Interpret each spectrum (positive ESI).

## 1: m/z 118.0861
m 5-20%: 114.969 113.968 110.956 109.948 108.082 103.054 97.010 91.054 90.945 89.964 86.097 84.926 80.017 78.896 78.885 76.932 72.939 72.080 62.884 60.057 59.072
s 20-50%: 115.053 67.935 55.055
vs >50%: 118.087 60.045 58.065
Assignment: Fragment formulas: 60.045 C2H6NO+, 58.065 C3H8N+. Composition C5H12NO2+; not identified further. (p = 1.00). Retention time: 534 s.

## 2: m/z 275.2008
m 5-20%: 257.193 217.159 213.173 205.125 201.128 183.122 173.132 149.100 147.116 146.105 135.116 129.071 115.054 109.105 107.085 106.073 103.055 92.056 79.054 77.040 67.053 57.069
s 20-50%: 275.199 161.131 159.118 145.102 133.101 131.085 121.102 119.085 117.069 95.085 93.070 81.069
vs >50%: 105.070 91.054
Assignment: Assigned ions: 105.070 C8H9+, 91.054 C7H7+. Composition C18H27O2+; not identified further. Class: Fatty Acyls. (p = 1.00). Retention time: 541 s.

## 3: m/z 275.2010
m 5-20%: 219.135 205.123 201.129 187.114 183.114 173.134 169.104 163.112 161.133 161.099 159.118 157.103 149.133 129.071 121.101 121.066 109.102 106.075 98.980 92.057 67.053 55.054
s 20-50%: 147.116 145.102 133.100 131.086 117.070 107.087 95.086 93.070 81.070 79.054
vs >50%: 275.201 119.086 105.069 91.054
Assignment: Main product ions: 131.086 C10H11+, 119.086 C9H11+, 91.054 C7H7+. Composition C18H27O2+; not identified further. (p = 1.00). Retention time: 543 s.

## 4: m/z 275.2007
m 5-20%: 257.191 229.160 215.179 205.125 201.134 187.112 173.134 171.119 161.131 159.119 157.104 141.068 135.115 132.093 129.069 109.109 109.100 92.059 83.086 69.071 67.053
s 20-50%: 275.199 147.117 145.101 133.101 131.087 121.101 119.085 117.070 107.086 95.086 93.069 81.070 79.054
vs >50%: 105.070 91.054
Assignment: Peaks explained: 105.070 C8H9+, 91.054 C7H7+. Composition C18H27O2+; not identified further. (p = 1.00). Retention time: 542 s.

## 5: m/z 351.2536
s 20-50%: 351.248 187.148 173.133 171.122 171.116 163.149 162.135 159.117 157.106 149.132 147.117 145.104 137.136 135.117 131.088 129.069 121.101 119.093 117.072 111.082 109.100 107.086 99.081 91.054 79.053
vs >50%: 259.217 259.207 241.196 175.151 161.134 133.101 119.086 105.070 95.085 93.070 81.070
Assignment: Main product ions: 259.207 C18H27O+, 133.101 C10H13+, 105.070 C8H9+, 95.085 C7H11+. Composition C21H35O4+; not identified further. (p = 1.00). Retention time: 544 s.

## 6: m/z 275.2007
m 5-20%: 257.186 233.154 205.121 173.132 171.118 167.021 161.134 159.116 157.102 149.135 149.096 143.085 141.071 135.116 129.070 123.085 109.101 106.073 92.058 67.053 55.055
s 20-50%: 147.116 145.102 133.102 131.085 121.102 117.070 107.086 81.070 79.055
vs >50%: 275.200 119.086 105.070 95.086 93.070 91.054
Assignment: Composition C18H27O2+; not identified further. (p = 1.00). Retention time: 546 s.

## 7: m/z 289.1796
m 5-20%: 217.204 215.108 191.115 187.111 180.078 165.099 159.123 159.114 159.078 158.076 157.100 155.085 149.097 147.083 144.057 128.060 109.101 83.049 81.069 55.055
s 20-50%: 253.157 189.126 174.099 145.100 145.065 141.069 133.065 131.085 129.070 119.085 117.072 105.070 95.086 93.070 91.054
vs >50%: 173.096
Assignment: Main product ions: 173.096 C12H13O+, 145.065 C10H9O+, 129.070 C10H9+, 119.085 C9H11+, 105.070 C8H9+, 93.070 C7H9+. Composition C18H25O3+; not identified further. (p = 1.00). Retention time: 532 s.

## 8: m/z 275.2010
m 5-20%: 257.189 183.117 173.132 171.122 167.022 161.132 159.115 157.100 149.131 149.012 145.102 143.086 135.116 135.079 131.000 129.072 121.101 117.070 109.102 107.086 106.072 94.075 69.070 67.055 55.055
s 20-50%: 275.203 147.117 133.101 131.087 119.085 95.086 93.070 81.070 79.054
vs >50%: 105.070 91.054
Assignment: Peaks explained: 119.085 C9H11+, 105.070 C8H9+, 93.070 C7H9+, 91.054 C7H7+. Composition C18H27O2+; not identified further. Class: Fatty Acyls. (p = 1.00). Retention time: 547 s.

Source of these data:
Organism or sample type: Dictyotales
Acquired on: UHPLC-ESI-MS qTof
Preparation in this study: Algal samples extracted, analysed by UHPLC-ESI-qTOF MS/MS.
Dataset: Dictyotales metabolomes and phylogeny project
